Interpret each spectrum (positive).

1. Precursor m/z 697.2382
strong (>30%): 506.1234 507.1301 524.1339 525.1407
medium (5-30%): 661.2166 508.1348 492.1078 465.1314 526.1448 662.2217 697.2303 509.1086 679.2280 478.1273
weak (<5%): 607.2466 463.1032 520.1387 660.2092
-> Not annotated. Retention 6.3 min.

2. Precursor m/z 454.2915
strong (>30%): 313.2738 [C19H37O3+] 175.1232
medium (5-30%): 95.0870 380.1831 314.2772 266.1114 81.0713 109.1028 71.0869 57.0713 303.2297 123.1169 [C9H15+] 85.1026 67.0556 83.0869 176.1265 353.1721 [C15H30O7P+] 107.0870 121.1013 [C9H13+]
weak (<5%): 69.0712
-> LPE 16:0, C21H44NO7P, [M+H]+; lysophosphatidylethanolamine by its class-specific fragments. Retention 6.3 min.

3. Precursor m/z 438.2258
strong (>30%): 438.2248 [C24H33NNaO5+ precursor]
medium (5-30%): 394.1988 [C22H29NNaO4+ loss of C2H4O] 269.1879 [C17H26NaO+] 210.0376 [C7H9NNaO5+]
weak (<5%): 86.0965 [C5H12N+] 69.0701 [C5H9+] 81.0699 [C6H9+] 123.1170 [C9H15+] 161.1069 95.0856 [C7H11+] 107.0855 [C8H11+] 121.1012 [C9H13+] 395.2026 109.1013 [C8H13+] 159.1176 [C12H15+] 366.2039 [C21H29NNaO3+ loss of C3H4O2] 149.1326 [C11H17+] 219.1016 [C13H15O3+] 195.1503 420.2136 [C24H31NNaO4+ loss of H2O] 410.2290 119.0855 [C9H11+] 173.0964 [C12H13O+] 215.1795 [C16H23+] 83.0855 [C6H11+] 133.1013 [C10H13+] 223.1448 145.1016 [C11H13+]
-> Ion C24H33NNaO5+, likely [M+Na]+ of C24H33NO5; structure open. Retention 6.3 min.

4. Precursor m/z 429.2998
strong (>30%): 429.2997 [C27H41O4+ precursor] 97.0649 [C6H9O+] 269.1901 [C19H25O+]
medium (5-30%): 353.2474 [C24H33O2+ loss of C3H8O2] 109.0649 [C7H9O+] 173.1326 [C13H17+] 411.2893 [C27H39O3+ loss of H2O] 412.2866 393.2788 [C27H37O2+ loss of 2 H2O] 214.1075 270.1937 113.0598 [C6H9O2+] 161.1325 [C12H17+] 85.0648 [C5H9O+] 251.1797 [C19H23+]
weak (<5%): 354.2509 145.1012 [C11H13+] 381.2791 [C26H37O2+ loss of CH4O2] 394.2783 299.2368 [C21H31O+] 95.0492 [C6H7O+] 123.0806 [C8H11O+] 83.0492 [C5H7O+] 159.1169 [C12H15+] 315.2321 [C21H31O2+] 170.1177 95.0856 [C7H11+] 187.1480 [C14H19+]
-> Composition C27H41O4+; not identified further. Likely class: Steroids and steroid derivatives. Retention 6.3 min.

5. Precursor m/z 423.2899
strong (>30%): 423.2904 [C28H39O3+ precursor] 173.0963 [C12H13O+] 265.1587 [C19H21O+] 81.0700 [C6H9+] 293.1902 [C21H25O+] 83.0856 [C6H11+] 95.0856 [C7H11+] 225.1274 [C16H17O+]
medium (5-30%): 107.0856 [C8H11+] 405.2800 [C28H37O2+ loss of H2O] 69.0700 [C5H9+] 71.0856 [C5H11+] 111.0804 [C7H11O+] 199.1120 [C14H15O+] 59.0495 [C3H7O+] 71.0493 [C4H7O+] 121.1012 [C9H13+] 227.1431 [C16H19O+] 109.1013 [C8H13+] 93.0701 [C7H9+] 123.1170 [C9H15+] 335.2003 [C23H27O2+ loss of C5H12O] 223.1121 [C16H15O+] 237.1278 [C17H17O+] 263.1434 [C19H19O+] 281.1543 [C19H21O2+] 99.0805 [C6H11O+] 213.1270 [C15H17O+]
-> Composition C28H39O3+; not identified further. Retention 6.3 min.

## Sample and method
Organism: Alternaria
Acquired on: Q Exactive
Time: 3 weeks
Material: fungal culture extract
Method: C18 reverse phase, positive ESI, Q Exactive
Extract: ethyl acetate
Study: Chemical and Genetic Fungal Diversity
